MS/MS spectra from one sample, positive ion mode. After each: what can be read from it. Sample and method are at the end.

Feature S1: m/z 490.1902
1. 310.1259 = 100.00 [C15H20NO6+ loss of C6H12O6]
2. 292.1167 = 75.63 [C15H18NO5+ loss of C6H14O7]
3. 264.1205 = 37.04 [C14H18NO4+]
4. 166.0838 = 24.56 [C9H12NO2+]
5. 120.0805 = 20.40 [C8H10N+]
6. 132.0789 = 18.69 [C9H10N+]
7. 311.1296 = 15.70
8. 244.0968 = 14.26 [C14H14NO3+]
9. 293.1192 = 12.46
10. 178.0834 = 12.22 [C10H12NO2+]
11. 127.0363 = 10.30
12. 246.1167 = 10.27
13. 292.0701 = 8.83
14. 198.0874 = 8.50
15. 162.0886 = 7.26
16. 143.0561 = 6.58
17. 282.1327 = 6.46 [C14H20NO5+]
18. 265.1275 = 6.40 [C11H21O7+]
Call: C21H32NO12+; most likely C21H31NO12 as [M+H]+. No structure assigned. Class: Carboxylic acids and derivatives. Estimated probability 0.97. RT = 34 s.
Chance of each structure for C21H31NO12 [M+H]+: O=C(O)C(Cc1ccccc1)NCC1(O)OCC(O)C(OC2OC(CO)C(O)C(O)C2O)C1O, p=0.24; O=C(O)C(Cc1ccccc1)NCC1(O)OC(CO)C(OC2OC(CO)C(O)C(O)C2O)C1O (in silico), p=0.06; none of these, p=0.70

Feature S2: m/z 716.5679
1. 536.5043 = 100.00 [C34H66NO3+ loss of C6H12O6]
2. 537.5054 = 41.87
3. 282.2771 = 40.36 [C18H36NO+]
4. 264.2664 = 24.79 [C18H34N+]
5. 272.2556 = 17.02 [C16H34NO2+]
6. 262.2526 = 16.63 [C18H32N+]
7. 554.5036 = 12.12
8. 518.4930 = 9.40 [C34H64NO2+ loss of C6H14O7]
9. 538.5189 = 7.60 [C34H68NO3+ loss of C6H10O6]
10. 536.3989 = 7.48
11. 537.4119 = 6.48
12. 247.2382 = 6.15 [C18H31+]
13. 283.2707 = 5.74
14. 135.1158 = 5.55 [C10H15+]
15. 555.5202 = 5.16
16. 280.2666 = 4.89
17. 121.0977 = 4.53
18. 265.2536 = 4.45
Call: Composition C40H78NO9+; not identified further. Class: Sphingolipids. Estimated probability 0.99. RT = 504 s

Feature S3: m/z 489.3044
1. 233.1638 = 100.00 [C14H21N2O+]
2. 120.0799 = 41.46 [C8H10N+]
3. 261.1581 = 35.89 [C15H21N2O2+]
4. 234.1658 = 18.12
5. 116.0682 = 17.63
6. 229.1544 = 13.43 [C11H21N2O3+]
7. 121.0803 = 7.99
8. 262.1552 = 4.84
9. 121.0632 = 3.66
10. 229.1232 = 3.26
11. 230.1536 = 3.09
12. 199.1828 = 2.49
Call: Composition C26H41N4O5+; not identified further. Class: Polypeptides. Estimated probability 1.00. RT = 217 s

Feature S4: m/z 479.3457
1. 337.2478 = 100.00
2. 355.2599 = 86.67
3. 319.2383 = 69.78
4. 462.3173 = 56.84 [C27H44NO5+ loss of NH3]
5. 444.3065 = 40.55 [C27H42NO4+ loss of H2O + NH3]
6. 237.1623 = 30.81 [C18H21+]
7. 426.2989 = 25.37 [C27H40NO3+ loss of 2 H2O + NH3]
8. 211.1443 = 23.97 [C11H19N2O2+]
9. 255.1746 = 23.44 [C18H23O+]
10. 159.1147 = 22.75 [C12H15+]
11. 185.1074 = 21.96 [C12H13N2+]
12. 445.3056 = 20.25 [C26H41N2O4+ loss of CH6O]
13. 173.1289 = 19.07 [C8H17N2O2+]
14. 356.2638 = 18.48
15. 338.2482 = 18.43
16. 199.1458 = 17.83 [C15H19+]
17. 133.0990 = 16.66 [C10H13+]
18. 161.1305 = 16.56 [C12H17+]
Call: C27H47N2O5+; most likely C27H43NO5 as [M+NH4]+. No structure assigned. Class: Steroids and steroid derivatives. Estimated probability 0.92. RT = 308 s.
Chance of each structure for C27H43NO5 [M+NH4]+: 7-oxoalaninolithocholic acid, CC(NC(=O)CCC(C)C1CCC2C3C(=O)CC4CC(O)CCC4(C)C3CCC12C)C(=O)O, p=0.46; none of these, p=0.54

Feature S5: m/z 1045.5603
1. 423.3614 = 100.00 [C30H47O+]
2. 424.3682 = 31.03
3. 405.3468 = 18.93 [C30H45+]
4. 129.0540 = 10.20 [C6H9O3+]
5. 217.1921 = 9.49 [C16H25+]
6. 581.3860 = 8.94 [C29H57O11+]
7. 205.1576 = 8.90 [C14H21O+]
8. 141.0158 = 8.89 [C6H5O4+]
9. 203.1797 = 8.45 [C15H23+]
10. 406.3538 = 8.26
11. 189.1625 = 8.19 [C14H21+]
12. 599.3989 = 7.67 [C29H59O12+]
13. 147.0662 = 7.60
14. 389.2290 = 6.05 [C23H33O5+]
15. 159.0271 = 5.95 [C6H7O5+]
16. 201.1640 = 5.78 [C15H21+]
17. 441.3718 = 5.58 [C30H49O2+]
18. 353.1714 = 5.16 [C22H25O4+]
Call: C52H85O21+; most likely C52H84O21 as [M+H]+. No structure assigned. Estimated probability 0.93. RT = 294 s.
Chance of each structure for C52H84O21 [M+H]+: CC1OC(OC2C(OC3C(OC4CCC5(C)C(CCC6(C)C5CC=C5C7CC(C)(C)CC(OC8OCC(O)C(O)C8O)C7(C)CCC56C)C4(C)CO)OC(C(=O)O)C(O)C3O)OCC(O)C2O)C(O)C(O)C1O, p=0.18; none of these, p=0.82

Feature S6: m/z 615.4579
1. 319.2214 = 100.00
2. 301.2109 = 22.06 [C18H30NaO2+]
3. 320.2252 = 20.31
4. 302.2146 = 4.78
Call: Composition C36H64NaO6+; not identified further. Class: Fatty Acyls. Estimated probability 0.96. RT = 363 s

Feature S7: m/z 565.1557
1. 379.0808 = 100.00 [C14H19O12+ loss of C12H10O2]
2. 409.0912 = 80.18 [C15H21O13+ loss of C11H8O]
3. 391.0797 = 76.61
4. 325.0723 = 62.74 [C11H17O11+]
5. 295.0589 = 49.83 [C17H11O5+]
6. 337.0681 = 48.93 [C19H13O6+]
7. 349.0674 = 47.97
8. 433.0880 = 38.11 [C24H17O8+ loss of C2H12O6]
9. 511.1235 = 34.59 [C26H23O11+ loss of 3 H2O]
10. 427.0981 = 32.23 [C22H19O9+ loss of C4H10O5]
11. 361.0690 = 29.81
12. 307.0594 = 29.52 [C18H11O5+]
13. 410.0939 = 24.38
14. 380.0828 = 23.95
15. 403.0700 = 23.91
16. 415.0797 = 20.67 [C24H15O7+ loss of C2H14O7]
17. 469.1089 = 20.42
18. 445.0863 = 19.23
Call: Neutral formula C26H28O14 ([M+H]+); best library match Isoschaftoside, SMILES O=c1cc(-c2ccc(O)cc2)oc2c(C3OC(CO)C(O)C(O)C3O)c(O)c(C3OCC(O)C(O)C3O)c(O)c12. (Phenylpropanoids and polyketides > Flavonoids). RT = 176 s

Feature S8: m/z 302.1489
1. 159.0911 = 100.00 [C10H11N2+ loss of C6H9NO3]
2. 181.0968 = 82.37 [C9H13N2O2+ loss of C7H7NO]
3. 121.0632 = 56.59 [C8H9O+ loss of C8H11N3O2]
4. 132.0791 = 35.30 [C9H10N+ loss of C7H10N2O3]
5. 170.0589 = 18.79 [C11H8NO+ loss of C5H12N2O2]
6. 144.0811 = 18.08 [C10H10N+ loss of C6H10N2O3]
7. 160.0936 = 13.98
8. 130.0635 = 12.70 [C9H8N+ loss of C7H12N2O3]
9. 285.1198 = 11.24 [C16H17N2O3+ loss of NH3]
10. 114.0543 = 10.36 [C5H8NO2+ loss of C11H12N2O]
11. 103.0520 = 10.19 [C8H7+ loss of C8H13N3O3]
12. 116.0675 = 10.11
13. 142.0636 = 10.06 [C10H8N+ loss of C6H12N2O3]
14. 122.0645 = 7.70
15. 183.1121 = 7.20 [C9H15N2O2+ loss of C7H5NO]
16. 182.0976 = 6.38
17. 125.0717 = 6.31 [C6H9N2O+ loss of C10H11NO2]
18. 172.0708 = 5.38 [C6H10N3O3+ loss of C10H10]
Call: trp-pro, NC(Cc1c[nH]c2ccccc12)C(=O)N1CCCC1C(=O)O or a close isomer (C16H19N3O3, [M+H]+). Class: Carboxylic acids and derivatives. Estimated probability 0.91. RT = 161 s.
Chance of each structure for C16H19N3O3 [M+H]+: trp-pro, NC(Cc1c[nH]c2ccccc12)C(=O)N1CCCC1C(=O)O, p=0.91; none of these, p=0.09

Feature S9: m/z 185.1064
1. 185.1062 = 100.00 [precursor]
2. 157.0738 = 24.77 [C10H9N2+ loss of C2H4]
3. 118.0646 = 11.78 [C8H8N+ loss of C4H5N]
4. 144.0673 = 4.02
5. 158.0806 = 3.28
6. 103.0546 = 2.82 [C8H7+ loss of C4H6N2]
7. 117.0546 = 1.98
8. 104.0502 = 1.62 [C7H6N+ loss of C5H7N]
9. 170.0806 = 1.43
10. 119.0653 = 1.16
11. 130.0701 = 1.14
12. 143.0919 = 0.99
13. 143.0756 = 0.83
14. 159.0885 = 0.80
15. 171.0825 = 0.77
16. 131.0838 = 0.74
17. 170.0523 = 0.72
18. 116.0411 = 0.72
Call: C12H13N2+; most likely C12H12N2 as [M+H]+. No structure assigned. Class: Azoles. Estimated probability 0.94. RT = 129 s.
Chance of each structure: 2-phenyl-1,5,6,7-tetrahydropyrrolo[1,2-a]imidazol-4-ium, c1ccc(-c2c[n+]3c([nH]2)CCC3)cc1 as [M+H]+, p=0.12; 5-phenyl-2-prop-2-enyl-1H-imidazole, C=CCc1ncc(-c2ccccc2)[nH]1 as [M+H]+, p=0.04; none of these, p=0.84

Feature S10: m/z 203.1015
1. 144.0640 = 100.00 [C6H10NO3+ loss of C2H5NO]
2. 158.1162 = 15.27
3. 116.0696 = 13.44 [C5H10NO2+ loss of C3H5NO2]
4. 98.0991 = 8.04
5. 145.0706 = 6.01
6. 143.0808 = 4.49 [C6H11N2O2+ loss of C2H4O2]
7. 173.0750 = 3.84
8. 128.0684 = 2.98
9. 145.0396 = 2.64
10. 201.1139 = 2.44
11. 156.1004 = 2.40
12. 159.1127 = 2.33
13. 128.1061 = 2.15
14. 114.0559 = 2.11
Call: Composition C8H15N2O4+; not identified further. Estimated probability 0.99. RT = 25 s

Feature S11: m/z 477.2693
1. 187.1430 = 100.00 [C9H19N2O2+]
2. 120.0794 = 28.98 [C8H10N+]
3. 215.1370 = 23.12 [C10H19N2O3+]
4. 116.0691 = 21.02 [C5H10NO2+]
5. 263.1374 = 17.99 [C14H19N2O3+]
6. 188.1451 = 10.91
7. 264.1402 = 4.02
8. 142.1199 = 3.47
9. 121.0813 = 2.74
10. 101.0697 = 2.73
11. 143.1190 = 2.63
12. 401.2034 = 2.35
13. 169.1358 = 2.11
14. 461.2288 = 2.02
Call: C24H37N4O6+; most likely C24H36N4O6 as [M+H]+. No structure assigned. Class: Polypeptides. Estimated probability 0.97. RT = 196 s.
Chance of each structure for C24H36N4O6 [M+H]+: CCC(C)C(NC(=O)C(N)C(C)O)C(=O)NC(Cc1ccccc1)C(=O)N1CCCC1C(=O)O (in silico), p=0.13; CC(C)CC(NC(=O)C(N)C(C)O)C(=O)NC(Cc1ccccc1)C(=O)N1CCCC1C(=O)O (in silico), p=0.08; none of these, p=0.79

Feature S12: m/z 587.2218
1. 177.0535 = 100.00 [C10H9O3+]
2. 147.0423 = 27.34 [C9H7O2+]
3. 145.0271 = 14.94 [C9H5O2+]
4. 178.0554 = 7.89
5. 441.1834 = 5.14
6. 265.1558 = 4.89 [C19H21O+]
7. 235.1460 = 4.61 [C18H19+]
8. 148.0479 = 2.94
9. 411.1921 = 2.35
10. 442.1903 = 2.29
Call: C29H35N2O11+; most likely C29H34N2O11 as [M+H]+. No structure assigned. Estimated probability 0.92. RT = 201 s

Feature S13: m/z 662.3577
1. 464.2813 = 100.00
2. 465.2860 = 27.25
3. 339.2653 = 13.05 [C24H35O+]
4. 201.1635 = 12.52 [C15H21+]
5. 208.0629 = 9.23 [C7H14NO4S+]
6. 215.1786 = 7.88 [C16H23+]
7. 126.0192 = 7.50 [C5H4NO3+]
8. 321.2548 = 5.69 [C24H33+]
9. 466.2822 = 5.56 [C22H44NO7S+ loss of C10H12O4]
10. 175.1466 = 4.21 [C13H19+]
11. 161.1317 = 3.82
12. 340.2757 = 3.67
13. 189.1676 = 3.56
14. 288.1283 = 3.56
15. 302.1405 = 3.45
16. 262.1100 = 2.97
17. 243.2116 = 2.59
18. 382.1909 = 2.37
Call: C32H56NO11S+; most likely C32H55NO11S as [M+H]+. No structure assigned. Class: Steroids and steroid derivatives. Estimated probability 0.95. RT = 260 s.
Chance of each structure for C32H55NO11S [M+H]+: CC(CCC(=O)NCCS(=O)(=O)O)C1CCC2C3C(O)CC4CC(OC5OC(CO)C(O)C(O)C5O)CCC4(C)C3CCC12C (in silico), p=0.18; CC(CCC(=O)NCCS(=O)(=O)O)C1CCC2C3C(OC4OC(CO)C(O)C(O)C4O)CC4CC(O)CCC4(C)C3CCC12C (in silico), p=0.03; CC(CCC(=O)NCCS(=O)(=O)O)C1CCC2C3CCC4CC(OC5OC(CO)C(O)C(O)C5O)CCC4(C)C3CC(O)C12C (in silico), p=0.03; none of these, p=0.76

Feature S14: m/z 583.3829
1. 353.3196 = 100.00 [C26H41+]
2. 141.0162 = 56.59 [C6H5O4+]
3. 354.3209 = 31.30
4. 371.3267 = 28.49 [C26H43O+]
5. 215.1777 = 28.12 [C16H23+]
6. 255.2078 = 27.91 [C19H27+]
7. 283.2434 = 25.54
8. 203.1790 = 20.42 [C15H23+]
9. 189.1612 = 14.58 [C14H21+]
10. 243.2096 = 14.17 [C18H27+]
11. 161.1337 = 13.93
12. 175.1485 = 13.64 [C13H19+]
13. 201.1641 = 13.04 [C15H21+]
14. 257.2282 = 11.64
15. 191.1805 = 11.19
16. 217.1946 = 11.06 [C16H25+]
17. 229.1982 = 10.99
18. 149.1303 = 9.41 [C11H17+]
Call: C32H55O9+; most likely C32H54O9 as [M+H]+. No structure assigned. Estimated probability 0.91. RT = 323 s

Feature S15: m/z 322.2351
1. 164.1058 = 100.00 [C10H14NO+ loss of C9H18O2]
2. 192.1378 = 84.77 [C12H18NO+ loss of C7H14O2]
3. 290.2091 = 13.77 [C18H28NO2+ loss of CH4O]
4. 193.1401 = 11.57
5. 262.2153 = 10.45 [C17H28NO+ loss of C2H4O2]
6. 138.1273 = 8.91 [C9H16N+ loss of C10H16O3]
7. 125.0926 = 8.74
8. 293.2097 = 8.47 [C18H29O3+ loss of CH3N]
9. 165.1073 = 7.46
10. 107.0845 = 5.50 [C8H11+]
11. 224.1644 = 3.76
12. 203.1276 = 3.58
13. 178.1242 = 3.20
14. 176.1407 = 2.93
15. 135.0802 = 2.77
16. 291.2099 = 2.66
17. 322.2315 = 2.66
18. 263.2228 = 2.38
Call: Composition C19H32NO3+; not identified further. Estimated probability 0.93. RT = 396 s

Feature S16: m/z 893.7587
1. 429.3704 = 100.00 [C29H49O2+]
2. 430.3745 = 29.30
3. 165.0894 = 27.44 [C10H13O2+]
4. 163.1120 = 6.09 [C11H15O+]
5. 205.1207 = 4.05 [C13H17O2+]
6. 219.1400 = 3.69
7. 431.3749 = 3.54
8. 166.0944 = 3.22
9. 289.2144 = 2.53
10. 469.3293 = 2.44
11. 411.3551 = 2.42
12. 303.2331 = 2.26
Call: Composition C58H101O6+; not identified further. Estimated probability 0.97. RT = 532 s

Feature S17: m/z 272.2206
1. 254.2097 = 100.00 [C15H28NO2+ loss of H2O]
2. 272.2181 = 35.67 [precursor]
3. 222.1886 = 26.68
4. 255.2166 = 19.31
5. 153.1378 = 17.30
6. 121.0640 = 14.54 [C8H9O+ loss of C7H21NO2]
7. 162.0466 = 10.74
8. 223.1865 = 10.13
9. 184.1121 = 8.30
10. 159.0824 = 8.06
11. 144.0807 = 7.73
12. 154.1405 = 7.55
13. 182.0966 = 7.45
14. 200.0670 = 7.08
15. 108.0464 = 6.94
16. 256.1420 = 6.75
17. 112.1172 = 6.42
18. 123.1152 = 6.38 [C9H15+ loss of C6H15NO3]
Call: Composition C15H30NO3+; not identified further. Estimated probability 0.93. RT = 204 s

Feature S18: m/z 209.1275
1. 149.1060 = 100.00 [C9H13N2+ loss of C2H4O2]
2. 191.1172 = 25.07 [C11H15N2O+ loss of H2O]
3. 209.1269 = 13.32 [precursor]
4. 150.1108 = 12.26
5. 163.1218 = 6.26 [C10H15N2+ loss of CH2O2]
6. 121.0618 = 5.66
7. 192.1190 = 3.32
8. 103.0516 = 3.16
Call: Composition C11H17N2O2+; not identified further. Estimated probability 0.99. RT = 38 s

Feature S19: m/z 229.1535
1. 229.1533 = 100.00 [precursor]
2. 151.1221 = 59.57 [C9H15N2+ loss of C2H6O3]
3. 211.1436 = 43.82 [C11H19N2O2+ loss of H2O]
4. 142.0854 = 43.41 [C7H12NO2+ loss of C4H9NO]
5. 193.1327 = 42.75 [C11H17N2O+ loss of 2 H2O]
6. 137.1052 = 35.89 [C8H13N2+ loss of C3H8O3]
7. 181.1329 = 28.49 [C10H17N2O+ loss of CH4O2]
8. 122.0810 = 26.46 [C4H12NO3+ loss of C7H9N]
9. 165.1361 = 26.07 [C10H17N2+ loss of CH2O2 + H2O]
10. 152.1253 = 16.35
11. 151.0887 = 12.96
12. 138.1124 = 12.48
13. 165.1047 = 12.37
14. 167.1155 = 10.49 [C9H15N2O+ loss of C2H6O2]
15. 227.1398 = 9.59
16. 139.1154 = 9.34
17. 150.0763 = 9.06
18. 137.0776 = 8.68
Call: C11H21N2O3+; most likely C11H20N2O3 as [M+H]+. No structure assigned. Estimated probability 0.95. RT = 26 s

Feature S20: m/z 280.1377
1. 216.1224 = 100.00 [C10H18NO4+ loss of CH2O2 + H2O]
2. 244.1173 = 43.99 [C11H18NO5+ loss of 2 H2O]
3. 198.1110 = 36.08 [C10H16NO3+ loss of CH6O4]
4. 262.1282 = 28.54 [C11H20NO6+ loss of H2O]
5. 217.1249 = 11.57
6. 161.0688 = 8.65
7. 114.0895 = 7.85 [C6H12NO+ loss of C5H10O6]
8. 196.0957 = 7.69 [C10H14NO3+ loss of CH8O4]
9. 143.0583 = 7.01
10. 242.1033 = 6.90
11. 154.0855 = 5.99 [C8H12NO2+ loss of C3H10O5]
12. 112.0380 = 5.72 [C5H6NO2+ loss of C6H16O5]
13. 245.1182 = 5.54
14. 118.0840 = 5.36 [C5H12NO2+ loss of C6H10O5]
15. 121.0604 = 5.10
16. 130.0877 = 5.10
17. 180.1014 = 4.90 [C10H14NO2+ loss of CH8O5]
18. 150.0891 = 4.70 [C9H12NO+ loss of C2H10O6]
Call: C11H22NO7+; most likely C11H21NO7 as [M+H]+. No structure assigned. Class: Carboxylic acids and derivatives. Estimated probability 0.97. RT = 17 s.
Chance of each structure for C11H21NO7 [M+H]+: CC(C)C(NCC(=O)C(O)C(O)C(O)CO)C(=O)O, p=0.22; N-(1-Deoxy-1-fructosyl)valine, CC(C)C(NCC1(O)OC(CO)C(O)C1O)C(=O)O, p=0.20; N-(1-deoxy-fructopyranos-1-yl)-valine betaine, CC(C)C(NCC1(O)OCC(O)C(O)C1O)C(=O)O, p=0.19; CC(C)C(NC(C=O)C(O)C(O)C(O)CO)C(=O)O, p=0.08; none of these, p=0.31

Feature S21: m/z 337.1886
1. 217.1324 = 100.00 [C13H17N2O+ loss of C8H8O]
2. 337.1884 = 76.71 [precursor]
3. 121.0624 = 71.58 [C8H9O+]
4. 97.0755 = 18.09 [C5H9N2+]
5. 103.0524 = 14.14 [C8H7+]
6. 218.1397 = 10.16
7. 335.1789 = 7.21
8. 335.1528 = 5.60
9. 215.1201 = 4.87
10. 120.0782 = 4.41
11. 144.0818 = 4.21
12. 131.0478 = 3.87
13. 306.1725 = 3.15
14. 321.1689 = 3.02
15. 156.0466 = 2.94
16. 192.1079 = 2.94
17. 293.1801 = 2.70
18. 188.1205 = 2.62
Call: Composition C21H25N2O2+; not identified further. Estimated probability 0.99. RT = 194 s

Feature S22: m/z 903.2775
1. 287.0529 = 100.00 [C15H11O6+]
2. 433.1147 = 34.67 [C14H25O15+]
3. 288.0589 = 17.16
4. 434.1109 = 5.87
5. 129.0540 = 2.90
6. 595.1638 = 2.65
7. 145.0512 = 2.51
8. 289.0583 = 2.32
9. 287.9999 = 2.09
Call: Composition C39H51O24+; not identified further. Class: Flavonoids. Estimated probability 1.00. RT = 168 s

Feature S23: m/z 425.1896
1. 264.1218 = 100.00 [C14H18NO4+ loss of C6H11NO4]
2. 341.1505 = 47.36 [C19H21N2O4+ loss of CH8O4]
3. 389.1673 = 38.77 [C20H25N2O6+ loss of 2 H2O]
4. 198.0924 = 27.47
5. 265.1303 = 20.51 [C17H17N2O+ loss of C3H12O7]
6. 263.1374 = 17.11 [C14H19N2O3+ loss of C6H10O5]
7. 246.1116 = 15.89 [C14H16NO3+ loss of C6H13NO5]
8. 120.0788 = 15.49 [C8H10N+]
9. 132.0785 = 12.65 [C9H10N+]
10. 228.0987 = 11.60 [C14H14NO2+ loss of C6H15NO6]
11. 116.0716 = 11.04
12. 342.1425 = 10.94
13. 202.0881 = 9.80
14. 242.0991 = 9.19 [C11H16NO5+ loss of C9H13NO3]
15. 144.0761 = 8.29
16. 130.0638 = 8.14 [C9H8N+]
17. 247.1132 = 8.04
18. 186.0883 = 7.81 [C12H12NO+]
Call: C20H29N2O8+; most likely C20H28N2O8 as [M+H]+. No structure assigned. Class: Carboxylic acids and derivatives. Estimated probability 0.95. RT = 155 s.
Chance of each structure for C20H28N2O8 [M+H]+: O=C(CNC(Cc1ccccc1)C(=O)N1CCCC1C(=O)O)C(O)C(O)C(O)CO (in silico), p=0.19; O=C(O)C1CCCN1C(=O)C(Cc1ccccc1)NCC1(O)OC(CO)C(O)C1O (in silico), p=0.04; none of these, p=0.77

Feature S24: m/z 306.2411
1. 306.2408 = 100.00 [precursor]
2. 274.2148 = 43.73 [C18H28NO+ loss of CH4O]
3. 275.2176 = 8.40
4. 246.2207 = 6.67 [C17H28N+ loss of C2H4O2]
5. 120.0806 = 5.34 [C8H10N+ loss of C11H22O2]
6. 163.1355 = 4.62
7. 176.1411 = 4.07 [C12H18N+ loss of C7H14O2]
8. 134.0949 = 1.57
9. 119.0856 = 1.33
10. 247.2246 = 1.08
11. 107.0715 = 1.07
12. 121.0826 = 1.04
13. 277.2277 = 1.00
14. 190.1594 = 0.96
15. 164.1378 = 0.88
Call: Composition C19H32NO2+; not identified further. Class: Pyridines and derivatives. Estimated probability 0.98. RT = 271 s

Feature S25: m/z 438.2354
1. 147.0435 = 100.00 [C9H7O2+]
2. 204.1013 = 93.80 [C12H14NO2+]
3. 292.2012 = 35.16
4. 275.1730 = 23.05 [C16H23N2O2+ loss of C9H9NO2]
5. 148.0451 = 12.87
6. 205.1077 = 11.61
7. 203.1152 = 9.77 [C12H15N2O+]
8. 218.1215 = 8.33
9. 436.2490 = 8.01
10. 121.0631 = 7.54
11. 315.1857 = 6.64
12. 221.1240 = 6.42
13. 292.1686 = 6.08
14. 119.0483 = 5.19 [C8H7O+]
15. 436.2106 = 5.02
16. 293.2030 = 4.87
17. 438.2419 = 4.75
18. 435.2269 = 4.61
Call: [M+H]+ of C25H31N3O4. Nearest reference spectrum Dicoumaroyl Spermidine, C(=O)(C=Cc1ccc(O)cc1)NCCCCNCCCNC(=O)C=Cc1ccc(O)cc1; the fit is partial, so an isomer is as likely. Compound class: Benzenoids / Benzene and substituted derivatives. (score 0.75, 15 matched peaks). RT = 186 s

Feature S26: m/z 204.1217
1. 158.1169 = 100.00 [C8H16NO2+ loss of CH2O2]
2. 144.0644 = 29.83 [C6H10NO3+ loss of C3H8O]
3. 98.0944 = 28.37 [C6H12N+ loss of C3H6O4]
4. 116.0699 = 24.33 [C5H10NO2+ loss of C4H8O2]
5. 102.0523 = 15.19
6. 159.1229 = 13.79
7. 99.0982 = 8.01
8. 145.0710 = 5.55
9. 202.1125 = 4.65
10. 101.0927 = 4.04
11. 99.0432 = 3.74
12. 158.0697 = 3.74
13. 162.0504 = 3.48
14. 133.0535 = 3.29
15. 95.0482 = 3.21
16. 102.0925 = 3.21
17. 123.0231 = 3.17
18. 142.0551 = 3.17
Call: Composition C9H18NO4+; not identified further. Class: Carboxylic acids and derivatives. Estimated probability 1.00. RT = 29 s

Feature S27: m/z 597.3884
1. 166.0852 = 100.00 [C9H12NO2+]
2. 120.0790 = 77.10 [C8H10N+]
3. 223.1087 = 41.48 [C16H15O+]
4. 339.2644 = 32.32
5. 396.2874 = 25.05 [C26H38NO2+]
6. 167.0905 = 24.05
7. 321.2605 = 22.63 [C17H37O5+]
8. 177.0994 = 15.45 [C10H13N2O+]
9. 414.2878 = 12.73
10. 595.3525 = 11.36
11. 119.0862 = 11.26 [C9H11+]
12. 149.1311 = 9.85 [C11H17+]
13. 175.1506 = 9.53
14. 121.0846 = 9.22
15. 171.1163 = 9.11 [C13H15+]
16. 201.1639 = 8.59 [C15H21+]
17. 368.2760 = 8.59 [C21H38NO4+]
18. 573.2766 = 8.38
Call: C35H53N2O6+; most likely C35H52N2O6 as [M+H]+. No structure assigned. Class: Steroids and steroid derivatives. Estimated probability 0.93. RT = 332 s.
Chance of each structure for C35H52N2O6 [M+H]+: CC(CCC(=O)NCC(=O)NC(Cc1ccccc1)C(=O)O)C1CCC2C3CCC4CC(O)CCC4(C)C3CC(O)C12C (in silico), p=0.16; CC(CCC(=O)NCC(=O)NC(Cc1ccccc1)C(=O)O)C1CCC2C3C(O)CC4CC(O)CCC4(C)C3CCC12C (in silico), p=0.04; none of these, p=0.80

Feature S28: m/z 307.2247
1. 151.1098 = 100.00 [C10H15O+ loss of C9H16O2]
2. 95.0491 = 40.94 [C6H7O+]
3. 163.1079 = 22.24
4. 165.1272 = 14.40 [C11H17O+ loss of C8H14O2]
5. 105.0693 = 13.88 [C8H9+]
6. 152.1172 = 13.83
7. 161.1325 = 13.79 [C12H17+ loss of C7H14O3]
8. 177.1282 = 13.18
9. 147.1193 = 12.39
10. 119.0817 = 12.04
11. 131.0853 = 11.30 [C10H11+ loss of C9H20O3]
12. 107.0451 = 11.04
13. 121.1016 = 10.99 [C9H13+ loss of C10H18O3]
14. 107.0830 = 9.77
15. 173.1378 = 9.72
16. 109.1009 = 9.45 [C8H13+ loss of C11H18O3]
17. 147.0796 = 9.45 [C10H11O+ loss of C9H20O2]
18. 149.0949 = 9.28 [C10H13O+ loss of C9H18O2]
Call: Composition C19H31O3+; not identified further. Estimated probability 0.99. RT = 393 s.
Chance of each structure for C19H30O3 [M+H]+: CCC=CCC1C(=O)C=CC1CCCCCCCC(=O)OC, p=0.13; methyl 9-(5-pentylfuran-2-yl)non-8-enoate, CCCCCc1ccc(C=CCCCCCCC(=O)OC)o1, p=0.08; CCCC=CC1=C(CCCCCCCC(=O)OC)C(=O)CC1, p=0.06; none of these, p=0.73

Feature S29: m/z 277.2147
1. 277.2141 = 100.00 [precursor]
2. 105.0699 = 37.16 [C8H9+ loss of C10H20O2]
3. 107.0846 = 37.16 [C8H11+ loss of C10H18O2]
4. 165.1247 = 25.81 [C11H17O+ loss of C7H12O]
5. 119.0850 = 22.75 [C9H11+ loss of C9H18O2]
6. 151.1081 = 17.72
7. 147.1168 = 17.37 [C11H15+ loss of C7H14O2]
8. 161.1299 = 17.29 [C12H17+ loss of C6H12O2]
9. 95.0847 = 15.92 [C7H11+ loss of C11H18O2]
10. 133.0986 = 15.53
11. 135.1158 = 12.26 [C10H15+ loss of C8H14O2]
12. 121.0990 = 11.57 [C9H13+ loss of C9H16O2]
13. 149.1268 = 11.14
14. 149.0228 = 11.01
15. 171.1122 = 10.84
16. 131.0815 = 10.28
17. 109.1051 = 10.24
18. 117.0699 = 10.19 [C9H9+ loss of C9H20O2]
Call: Composition C18H29O2+; not identified further. Estimated probability 0.99. RT = 378 s

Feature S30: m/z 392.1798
1. 120.0803 = 100.00 [C8H10N+]
2. 166.0850 = 50.83 [C9H12NO2+]
3. 227.1035 = 24.83
4. 230.1376 = 20.24 [C11H20NO4+ loss of C8H6N2O2]
5. 211.1076 = 20.12 [C10H15N2O3+ loss of C9H11NO3]
6. 214.1107 = 19.59
7. 229.1535 = 18.81 [C11H21N2O3+ loss of C8H5NO3]
8. 116.0693 = 18.30 [C5H10NO2+]
9. 355.1824 = 15.95
10. 209.0889 = 13.59 [C10H13N2O3+ loss of C9H13NO3]
11. 167.0863 = 10.86
12. 181.1000 = 10.21 [C14H13+]
13. 153.0965 = 9.73
14. 197.1035 = 8.56
15. 307.1589 = 8.52
16. 121.0689 = 8.35
17. 120.0450 = 8.31 [C7H6NO+]
18. 195.0754 = 7.83 [C9H11N2O3+ loss of C10H15NO3]
Call: C19H26N3O6+; most likely C19H25N3O6 as [M+H]+. No structure assigned. Estimated probability 0.92. RT = 34 s.
Chance of each structure for C19H25N3O6 [M+H]+: Glu-Phe-Pro, NC(CCC(=O)O)C(=O)NC(Cc1ccccc1)C(=O)N1CCCC1C(=O)O, p=0.20; none of these, p=0.80

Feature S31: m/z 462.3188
1. 337.2509 = 100.00 [C24H33O+ loss of C3H11NO4]
2. 211.1472 = 78.81 [C16H19+]
3. 319.2437 = 66.16 [C17H35O5+ loss of C10H9N]
4. 237.1626 = 52.39 [C18H21+]
5. 159.1158 = 47.24 [C12H15+]
6. 355.2610 = 42.70 [C24H35O2+ loss of C3H9NO3]
7. 229.1584 = 34.94 [C16H21O+]
8. 255.1739 = 34.33 [C18H23O+]
9. 320.2447 = 26.73
10. 209.1303 = 24.85 [C16H17+]
11. 281.1879 = 21.79
12. 338.2550 = 21.12
13. 263.1767 = 19.53
14. 251.1776 = 18.58 [C19H23+]
15. 155.0857 = 17.81 [C12H11+]
16. 213.1636 = 16.24 [C16H21+]
17. 199.1466 = 16.11 [C15H19+]
18. 161.1297 = 14.90
Call: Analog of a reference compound (CC(CCC(=O)N(C)CC(=O)O)C1CCC2C3C(O)CC4CC(O)CCC4(C)C3CCC12C); mass difference -2.0157, -H2. So [M+H]+ of C27H43NO5. Suggests two fewer hydrogens (one more ring or double bond). The link is tentative. RT = 308 s

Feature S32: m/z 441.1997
1. 177.0544 = 100.00 [C10H9O3+]
2. 145.0270 = 32.37 [C9H5O2+]
3. 178.0567 = 13.28
4. 265.1521 = 7.79 [C14H21N2O3+ loss of C10H8O3]
5. 117.0326 = 3.31 [C8H5O+]
6. 146.0307 = 3.03
7. 248.1282 = 2.68 [C14H18NO3+ loss of C10H11NO3]
8. 149.0575 = 2.47 [C9H9O2+]
9. 179.0613 = 2.11
Call: Formula C24H28N2O6, ion [M+H]+. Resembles Diferuloyl putrescine (COc1cc(C=CC(=O)NCCCCNC(=O)C=Cc2ccc(O)c(OC)c2)ccc1O) but not peak for peak; possibly an isomer. Compound class: Benzenoids / Phenols. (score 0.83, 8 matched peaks). RT = 227 s

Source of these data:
Source given for the study: animalia
Instrument: maXis
Preparation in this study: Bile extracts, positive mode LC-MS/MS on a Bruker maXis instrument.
Material: bile
Method: positive mode LC-MS/MS, maXis
Data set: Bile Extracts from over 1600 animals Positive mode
